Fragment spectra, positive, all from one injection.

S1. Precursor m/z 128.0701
70.0646|100% C4H8N+ (loss of C2H2O2);100.0750|71% C5H10NO+ (loss of CO);82.0645|52% C5H8N+ (loss of CH2O2);128.0700|36% C6H10NO2+ precursor;55.0538|17% C4H7+ (loss of C2H3NO2);110.0593|7% C6H8NO+ (loss of H2O);83.0723|6%;67.0411|6%;56.0491|6% C3H6N+ (loss of C3H4O2);53.0382|5% C4H5+ (loss of C2H5NO2);57.0443|4%;80.0489|4% C5H6N+ (loss of CH4O2);68.0489|4%;65.0381|4%;54.0335|3%;86.0594|2%;71.0485|2%;55.0175|2%
Call: Ion formula C6H10NO2+; adduct and structure open. Observed at 77 s.

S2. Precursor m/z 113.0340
70.0282|100% C3H4NO+ (loss of HNCO);113.0338|82% C4H5N2O2+ precursor;96.0073|61% C4H2NO2+ (loss of NH3);56.9644|8%;95.0233|7% C4H3N2O+ (loss of H2O);68.0126|6% C3H2NO+ (loss of CH3NO);67.0537|4%;53.0018|2%
Call: C4H5N2O2+; most likely C4H4N2O2 as [M+H]+. No structure assigned. Observed at 79 s.
Candidates for C4H4N2O2 [M+H]+, with the chance of each: Uracil, O=c1cc[nH]c(=O)[nH]1 (0.41) | not listed (0.59)

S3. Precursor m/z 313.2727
57.0694|100% C4H9+;71.0849|58% C5H11+;313.2725|45% C19H37O3+ precursor;57.0330|36% C3H5O+;85.1004|31% C6H13+;95.0847|29% C7H11+;81.0691|19% C6H9+;83.0847|17% C6H11+;69.0693|15% C5H9+;109.1004|14% C8H13+;67.0536|12% C5H7+;55.0538|10% C4H7+;97.1004|7% C7H13+;123.1158|6% C9H15+;257.2465|6% C16H33O2+ (loss of C3H4O);299.0611|6%;132.9862|5%;89.0588|5%
Call: [M+H-H2O]+ of MG 16:0, C19H38O4. Observed at 79 s.

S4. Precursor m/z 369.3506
369.3502|100% C27H45+ precursor;147.1162|90% C11H15+;95.0851|68% C7H11+;109.1007|61% C8H13+;161.1318|61% C12H17+;81.0695|53% C6H9+;135.1163|51% C10H15+;83.0851|29% C6H11+;149.1319|28% C11H17+;69.0696|27% C5H9+;133.1006|27% C10H13+;57.0697|27% C4H9+;123.1163|25% C9H15+;175.1475|25% C13H19+;121.1007|25% C9H13+;107.0850|23% C8H11+;119.0850|21% C9H11+;215.1785|20% C16H23+
Call: Ion formula C27H45+; adduct and structure open. Likely class: Steroids and steroid derivatives. Observed at 80 s.

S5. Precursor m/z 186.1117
168.1015|100% C9H14NO2+ (loss of H2O);186.1121|79% C9H16NO3+ precursor;82.0648|28% C5H8N+;100.0753|10% C5H10NO+ (loss of C4H6O2);124.1117|7% C8H14N+ (loss of CH2O3);83.0726|7%;119.0488|5%;93.0695|5% C7H9+ (loss of C2H7NO3);91.0539|4%;150.0910|4%;96.0804|4%;84.0805|4%;67.0540|3%;122.0961|2%;142.0859|2% C7H12NO2+ (loss of C2H4O)
Call: C9H15NO3, seen as [M+H]+. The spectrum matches Ecgonine, C1(O)CC2CCC(C1C(=O)O)N2C (MSI level 2). Belongs to Alkaloids and derivatives > Tropane alkaloids. Observed at 80 s.

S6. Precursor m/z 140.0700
94.0644|100% C6H8N+ (loss of CH2O2);140.0697|41% C7H10NO2+ precursor;122.0592|23% C7H8NO+ (loss of H2O);96.0801|19% C6H10N+ (loss of CO2);80.0488|17% C5H6N+ (loss of C2H4O2);56.9644|16%;67.0537|13% C5H7+ (loss of C2H3NO2);112.0749|13% C6H10NO+ (loss of CO);138.0540|11%;68.0489|10% C4H6N+ (loss of C3H4O2);82.0645|9% C5H8N+ (loss of C2H2O2);70.0647|8% C4H8N+ (loss of C3H2O2);108.0437|7% C6H6NO+ (loss of CH4O);112.0383|7% C5H6NO2+ (loss of C2H4);55.0538|7% C4H7+ (loss of C3H3NO2);96.0435|7% C5H6NO+ (loss of C2H4O);53.0382|6% C4H5+ (loss of C3H5NO2);85.9623|5%
Call: Ion formula C7H10NO2+; adduct and structure open. Observed at 81 s.
Candidates, with the chance of each: deferiprone, Cc1c(O)c(=O)ccn1C as [M+H]+ (0.07) | 5-(hydroxymethyl)-1-methylpyrrole-2-carbaldehyde, Cn1c(C=O)ccc1CO as [M+H]+ (0.06) | 1,4-dimethylpyridin-1-ium-2,3-diol, Cc1cc[n+](C)c(O)c1O as [M+H]+ (0.03) | not listed (0.84)

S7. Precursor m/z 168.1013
82.0644|100% C5H8N+ (loss of C4H6O2);168.1012|61% C9H14NO2+ precursor;83.0723|50%;91.0535|30% C7H7+ (loss of C2H7NO2);67.0537|26% C5H7+;68.0489|24% C4H6N+;100.0750|18% C5H10NO+ (loss of C4H4O);119.0484|15% C8H7O+ (loss of CH7NO);140.0812|15%;122.0956|13% C8H12N+ (loss of CH2O2);57.0569|11%;108.0800|11% C7H10N+ (loss of C2H4O2);94.0644|10% C6H8N+ (loss of C3H6O2);83.0484|10% C5H7O+ (loss of C4H7NO);96.0801|9% C6H10N+ (loss of C3H4O2);55.9339|8%;150.0905|8% C9H12NO+ (loss of H2O);65.0380|8% C5H5+
Call: Ion formula C9H14NO2+; adduct and structure open. Observed at 82 s.

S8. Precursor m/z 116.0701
72.0802|100% C4H10N+ (loss of CO2);58.0647|41% C3H8N+ (loss of C2H2O2);59.0725|37%;55.0539|36% C4H7+ (loss of CH3NO2);91.0535|30%;70.0646|14% C4H8N+ (loss of CH2O2);100.1114|8%;56.9644|8%;55.9449|4%;74.0958|3%;73.0278|3%;57.0568|3%;84.9588|2%;85.9624|2%;56.0493|2%;55.9341|2%
Call: Ion formula C5H10NO2+; adduct and structure open. Observed at 82 s.
Candidates for C5H10NO2 [M]+, with the chance of each: C[N+](C)(C)C(=O)C=O (in silico) (0.13) | C[N+]1(C)CC1C(=O)O (in silico) (0.05) | C[N+](C)(C)C1OC1=O (in silico) (0.04) | 3,3-dimethyl-1,3-oxazolidin-3-ium-2-one, C[N+]1(C)CCOC1=O (0.04) | not listed (0.74)

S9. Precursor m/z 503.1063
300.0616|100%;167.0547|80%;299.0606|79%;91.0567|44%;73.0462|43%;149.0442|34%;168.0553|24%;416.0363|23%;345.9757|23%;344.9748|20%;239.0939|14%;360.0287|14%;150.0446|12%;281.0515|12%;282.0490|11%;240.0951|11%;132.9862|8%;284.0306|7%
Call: No annotation. Observed at 82 s.

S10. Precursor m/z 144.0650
98.0593|100% C5H8NO+ (loss of CH2O2);84.0801|92%;70.0646|69% C4H8N+ (loss of C2H2O3);98.0957|62%;58.0647|52% C3H8N+ (loss of C3H2O3);144.0647|36% C6H10NO3+ precursor;56.0491|26% C3H6N+ (loss of C3H4O3);84.0437|21% C4H6NO+ (loss of C2H4O2);55.0538|19% C4H7+ (loss of C2H3NO3);84.9591|15%;88.0386|14% C3H6NO2+ (loss of C3H4O);69.0694|14% C5H9+ (loss of CHNO3);126.0542|13% C6H8NO2+ (loss of H2O);56.9644|11%;129.9848|10%;117.0693|10%;102.0542|10% C4H8NO2+ (loss of C2H2O);115.0533|8%
Call: Ion formula C6H10NO3+; adduct and structure open. Observed at 85 s.

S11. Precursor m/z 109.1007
67.0537|100% C5H7+ (loss of C3H6);53.0382|69% C4H5+ (loss of C4H8);81.0692|44% C6H9+ (loss of C2H4);72.9365|39%;79.0536|39% C6H7+ (loss of C2H6);81.0329|32%;109.1004|29% C8H13+ precursor;55.0538|27% C4H7+ (loss of C4H6);62.9894|25%;65.0381|16% C5H5+ (loss of C3H8);55.0175|15%;94.0406|15%;65.0051|13%;90.9470|10%;69.0693|8% C5H9+ (loss of C3H4);91.0535|7%;95.0484|7%;80.0489|5%
Call: Ion formula C8H13+; adduct and structure open. Possibly formed in the source. Observed at 86 s.

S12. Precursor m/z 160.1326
55.0538|100% C4H7+;101.0590|77% C5H9O2+ (loss of C3H9N);60.0803|74% C3H10N+;160.1325|73% C8H18NO2+ precursor;83.0485|26% C5H7O+ (loss of C3H11NO);59.0487|21% C3H7O+;118.0644|13%;56.9644|8%;132.0800|6%;114.0907|5% C6H12NO+ (loss of C2H6O);117.0566|4%;130.0645|4%;58.0647|3%
Call: Ion formula C8H18NO2+; adduct and structure open. Observed at 87 s.

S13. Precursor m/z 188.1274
58.0647|100% C3H8N+;188.1275|79% C9H18NO3+ precursor;114.0906|21% C6H12NO+ (loss of C3H6O2);170.1169|4% C9H16NO2+ (loss of H2O)
Call: Ion formula C9H18NO3+; adduct and structure open. Observed at 88 s.

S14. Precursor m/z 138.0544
138.0541|100% C7H8NO2+ precursor;110.0593|40% C6H8NO+ (loss of CO);94.0280|30% C5H4NO+ (loss of C2H4O);93.0566|28% C6H7N+•;120.0436|25% C7H6NO+ (loss of H2O);67.0537|18% C5H7+ (loss of C2HNO2);94.0644|18% C6H8N+ (loss of CO2);65.0382|16% C5H5+ (loss of C2H3NO2);96.0437|16% C5H6NO+ (loss of C2H2O);92.0488|14% C6H6N+ (loss of CH2O2);82.0645|13% C5H8N+ (loss of C2O2);80.0489|11% C5H6N+ (loss of C2H2O2);101.9492|10%;106.0035|7%;56.9644|6%;126.0546|5%;119.9596|5%;68.0488|5% C4H6N+ (loss of C3H2O2)
Call: Ion formula C7H8NO2+; adduct and structure open. Observed at 89 s.

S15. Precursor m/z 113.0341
70.0282|100% C3H4NO+ (loss of HNCO);113.0338|79% C4H5N2O2+ precursor;96.0073|64% C4H2NO2+ (loss of NH3);95.0233|7% C4H3N2O+ (loss of H2O);56.9644|6%;68.0126|6% C3H2NO+ (loss of CH3NO);67.0537|4%;53.0018|3%;97.0069|2%
Call: C4H5N2O2+; most likely C4H4N2O2 as [M+H]+. No structure assigned. Likely class: Diazines. Observed at 89 s.
Candidates for C4H4N2O2 [M+H]+, with the chance of each: Uracil, O=c1cc[nH]c(=O)[nH]1 (0.41) | not listed (0.59)

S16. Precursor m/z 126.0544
80.0488|100% C5H6N+ (loss of CH2O2);126.0542|37% C6H8NO2+ precursor;108.0436|35% C6H6NO+ (loss of H2O);53.0382|20% C4H5+ (loss of C2H3NO2);56.0491|13% C3H6N+ (loss of C3H2O2);70.0646|12% C4H8N+ (loss of C2O2);98.0593|11% C5H8NO+ (loss of CO);84.0437|11% C4H6NO+ (loss of C2H2O);83.0723|8%;56.9644|7%;84.0549|7%;81.0329|6% C5H5O+ (loss of CH3NO);69.0568|5%;55.0538|5% C4H7+ (loss of C2HNO2);82.0644|5% C5H8N+ (loss of CO2);68.0489|5% C4H6N+ (loss of C2H2O2);84.0802|4%;55.0174|4% C3H3O+ (loss of C3H5NO)
Call: C6H8NO2+; most likely C6H7NO2 as [M+H]+. No structure assigned. Observed at 90 s.
Candidates for C6H7NO2 [M+H]+, with the chance of each: 4-Aminocatechol, Nc1ccc(O)c(O)c1 (0.11) | 4-iminocyclohexa-1,5-diene-1,3-diol, N=C1C=CC(O)=CC1O (0.04) | 3-aminobenzene-1,2-diol, Nc1cccc(O)c1O (0.03) | not listed (0.82)

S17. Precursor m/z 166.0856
120.0799|100% C8H10N+ (loss of CH2O2);124.0859|85%;166.0849|55% C9H12NO2+ precursor;80.0488|42% C5H6N+ (loss of C4H6O2);83.0597|29%;67.0537|28% C5H7+ (loss of C4H5NO2);87.0432|24% C4H7O2+ (loss of C5H5N);108.0435|19% C6H6NO+ (loss of C3H6O);103.0535|19% C8H7+ (loss of CH5NO2);148.0747|19% C9H10NO+ (loss of H2O);138.0539|18% C7H8NO2+ (loss of C2H4);110.0589|16% C6H8NO+ (loss of C3H4O);79.0535|15% C6H7+ (loss of C3H5NO2);106.0644|14% C7H8N+ (loss of C2H4O2);148.0384|12%;134.0591|12% C8H8NO+ (loss of CH4O);121.0642|10% C8H9O+ (loss of CH3NO);95.0485|10% C6H7O+ (loss of C3H5NO)
Call: Ion formula C9H12NO2+; adduct and structure open. Observed at 91 s.
Candidates for C9H11NO2 [M+H]+, with the chance of each: Phenylalanine, NC(Cc1ccccc1)C(=O)O (0.48) | 7-methyl-5,6-dihydrocyclopenta[c]pyridine-5,7-diol, CC1(O)CC(O)c2ccncc21 (0.04) | not listed (0.48)

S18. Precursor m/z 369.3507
369.3502|100% C27H45+ precursor;147.1163|85% C11H15+;161.1319|63% C12H17+;95.0851|63% C7H11+;109.1007|61% C8H13+;135.1163|56% C10H15+;81.0695|47% C6H9+;83.0852|29% C6H11+;69.0696|28% C5H9+;175.1474|28% C13H19+;57.0697|25% C4H9+;133.1007|25% C10H13+;107.0851|24% C8H11+;123.1163|23% C9H15+;121.1007|23% C9H13+;149.1319|23% C11H17+;93.0695|21% C7H9+;119.0850|21% C9H11+
Call: Ion formula C27H45+; adduct and structure open. Likely class: Steroids and steroid derivatives. Observed at 91 s.

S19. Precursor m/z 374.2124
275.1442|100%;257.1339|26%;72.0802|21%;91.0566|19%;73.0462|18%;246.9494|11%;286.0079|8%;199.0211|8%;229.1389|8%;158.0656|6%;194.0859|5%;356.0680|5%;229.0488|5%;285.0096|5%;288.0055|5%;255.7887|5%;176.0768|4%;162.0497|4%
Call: Unknown. Observed at 93 s.

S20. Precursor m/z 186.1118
186.1119|100% C9H16NO3+ precursor;168.1013|99% C9H14NO2+ (loss of H2O);122.0958|60% C8H12N+ (loss of CH2O2 + H2O);126.0908|35% C7H12NO+ (loss of C2H4O2);99.0435|34% C5H7O2+ (loss of C4H9NO);70.0647|20% C4H8N+;72.0804|18% C4H10N+;71.0487|12% C4H7O+;95.0486|12% C6H7O+ (loss of C3H9NO2);67.0539|12% C5H7+;105.0027|7%;84.0439|6% C4H6NO+;55.0539|5% C4H7+;74.0596|5% C3H8NO+;94.0646|5% C6H8N+ (loss of C3H8O3);86.9922|4%;150.0906|4%;126.0544|4%
Call: C9H16NO3+; most likely C9H15NO3 as [M+H]+. No structure assigned. Observed at 94 s.

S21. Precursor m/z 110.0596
110.0593|100% C6H8NO+ precursor;82.0645|39% C5H8N+ (loss of CO);67.0411|27%;65.0381|25% C5H5+ (loss of CH3NO);55.0539|13% C4H7+ (loss of C2HNO);83.0597|11%;92.0488|9% C6H6N+ (loss of H2O);80.0489|9% C5H6N+ (loss of CH2O);56.0491|7% C3H6N+ (loss of C3H2O);67.0537|7% C5H7+ (loss of HNCO);93.0441|6%;54.0335|6% C3H4N+ (loss of C3H4O);53.0383|6% C4H5+ (loss of C2H3NO);56.9644|5%;68.0491|5% C4H6N+ (loss of C2H2O);55.0175|5% C3H3O+ (loss of C3H5N);55.0286|5%;68.0570|4%
Call: Ion formula C6H8NO+; adduct and structure open. Observed at 94 s.

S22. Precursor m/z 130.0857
84.0801|100% C5H10N+ (loss of CH2O2);84.0438|26% C4H6NO+ (loss of C2H6O);55.0538|19% C4H7+ (loss of C2H5NO2);56.0491|18% C3H6N+ (loss of C3H6O2);130.0854|9% C6H12NO2+ precursor;72.0802|7% C4H10N+ (loss of C2H2O2);56.9644|6%;82.0644|5% C5H8N+ (loss of CH4O2);102.0906|4%;67.0537|4%;70.0646|3%;103.0534|3%;111.9843|3%
Call: Ion formula C6H12NO2+; adduct and structure open. Observed at 94 s.

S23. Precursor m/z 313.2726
57.0694|100% C4H9+;71.0849|56% C5H11+;313.2725|41% C19H37O3+ precursor;57.0330|29% C3H5O+;85.1005|28% C6H13+;95.0848|24% C7H11+;81.0692|18% C6H9+;83.0848|16% C6H11+;67.0537|13% C5H7+;109.1004|13% C8H13+;69.0693|13% C5H9+;55.0538|11% C4H7+;97.1004|7% C7H13+;257.2466|7% C16H33O2+ (loss of C3H4O);299.0605|5%;123.1159|5% C9H15+;89.0590|4%;103.0747|4%
Call: Ion formula C19H37O3+; adduct and structure open. Likely class: Glycerolipids. Observed at 94 s.

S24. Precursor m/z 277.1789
235.1683|100% C15H23O2+ (loss of C2H2O);277.1790|39% C17H25O3+ precursor;57.0694|30% C4H9+;179.1056|22% C11H15O2+ (loss of C6H10O);93.0692|9% C7H9+;81.0691|6% C6H9+;149.0114|6%;56.9642|6%;72.0802|5%;158.9951|5%;79.0535|5% C6H7+;235.1956|4%;219.1370|4% C14H19O2+ (loss of C3H6O);95.0849|4% C7H11+;107.0845|4% C8H11+;55.0539|4%;140.9846|4%;91.0536|4%
Call: Ion formula C17H25O3+; adduct and structure open. Observed at 95 s.

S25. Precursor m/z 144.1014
98.0957|100% C6H12N+ (loss of CH2O2);98.0593|70% C5H8NO+ (loss of C2H6O);144.1011|51% C7H14NO2+ precursor;70.0646|49% C4H8N+ (loss of C3H6O2);55.0539|24% C4H7+ (loss of C3H7NO2);56.0491|19% C3H6N+ (loss of C4H8O2);84.0802|18% C5H10N+ (loss of C2H4O2);84.0438|17% C4H6NO+ (loss of C3H8O);85.0835|12%;56.9644|11%;58.0648|11% C3H8N+ (loss of C4H6O2);88.0386|9% C3H6NO2+ (loss of C4H8);126.0542|9%;72.0803|8% C4H10N+ (loss of C3H4O2);81.0693|7% C6H9+ (loss of CH5NO2);96.0435|7% C5H6NO+ (loss of C2H8O);69.0693|6% C5H9+ (loss of C2H5NO2);117.0693|6%
Call: Ion formula C7H14NO2+; adduct and structure open. Observed at 96 s.

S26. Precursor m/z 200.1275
200.1274|100% C10H18NO3+ precursor;182.1168|15% C10H16NO2+ (loss of H2O);95.0485|13% C6H7O+;88.0750|10% C4H10NO+;70.0646|7% C4H8N+;67.0537|7% C5H7+;154.0858|4% C8H12NO2+ (loss of C2H6O);84.0801|4% C5H10N+;164.1062|3% C10H14NO+ (loss of 2 H2O);113.0588|3% C6H9O2+ (loss of C4H9NO);126.0905|3% C7H12NO+ (loss of C3H6O2);82.0644|3% C5H8N+;100.0749|3% C5H10NO+;84.9591|3%;55.0538|3% C4H7+;112.0747|3% C6H10NO+ (loss of C4H8O2);72.0801|2% C4H10N+;81.0329|2% C5H5O+
Call: Ion formula C10H18NO3+; adduct and structure open. Observed at 96 s.

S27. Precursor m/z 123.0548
123.0545|100% C6H7N2O+ precursor;80.0488|88% C5H6N+ (loss of HNCO);96.0437|27% C5H6NO+ (loss of HCN);53.0382|8% C4H5+ (loss of C2H2N2O);95.0484|3%;105.0026|3%;106.0280|3% C6H4NO+ (loss of NH3);67.0537|2%;81.0692|2%;78.0332|2% C5H4N+ (loss of CH3NO)
Call: C6H6N2O, seen as [M+H]+. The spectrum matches Nicotinamide, NC(=O)c1cccnc1 (MSI level 2). Belongs to Organoheterocyclic compounds > Pyridines and derivatives. Observed at 96 s.

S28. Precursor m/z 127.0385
127.0381|100% C6H7O3+ precursor;53.0382|53% C4H5+ (loss of C2H2O3);55.0175|50% C3H3O+ (loss of C3H4O2);81.0329|30% C5H5O+ (loss of CH2O2);109.0277|22% C6H5O2+ (loss of H2O);95.0154|17%;71.0486|17% C4H7O+ (loss of C2O2);57.0331|11% C3H5O+ (loss of C3H2O2);99.0433|11% C5H7O2+ (loss of CO);55.0539|10% C4H7+ (loss of C2O3);69.0329|9% C4H5O+ (loss of C2H2O2);81.0693|8%;110.0229|7%;56.9644|7%;98.9834|7%;83.0122|6% C4H3O2+ (loss of C2H4O);81.0522|5%;83.0485|5% C5H7O+ (loss of CO2)
Call: Ion formula C6H7O3+; adduct and structure open. Observed at 96 s.

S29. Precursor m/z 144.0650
84.0802|100%;58.0647|29% C3H8N+ (loss of C3H2O3);98.0957|27%;129.0777|21%;85.0278|19% C4H5O2+ (loss of C2H5NO);59.0725|18%;98.0593|16% C5H8NO+ (loss of CH2O2);70.0646|12% C4H8N+ (loss of C2H2O3);81.0693|9%;56.0491|6% C3H6N+ (loss of C3H4O3);55.0539|6% C4H7+ (loss of C2H3NO3);60.0804|5% C3H10N+ (loss of C3O3);144.0650|5% C6H10NO3+ precursor;84.0437|4%;109.0641|3%;126.0905|3%;79.0537|3%;88.0387|2%
Call: C6H10NO3+; most likely C6H9NO3 as [M+H]+. No structure assigned. Observed at 99 s.

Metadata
Source: Homo sapiens
Instrument: Orbitrap Fusion Lumos
Material: plasma (NIST SRM 1950)
Method: C18 HSS T3, positive mode
Extract: cold ethanol protein precipitation
Study: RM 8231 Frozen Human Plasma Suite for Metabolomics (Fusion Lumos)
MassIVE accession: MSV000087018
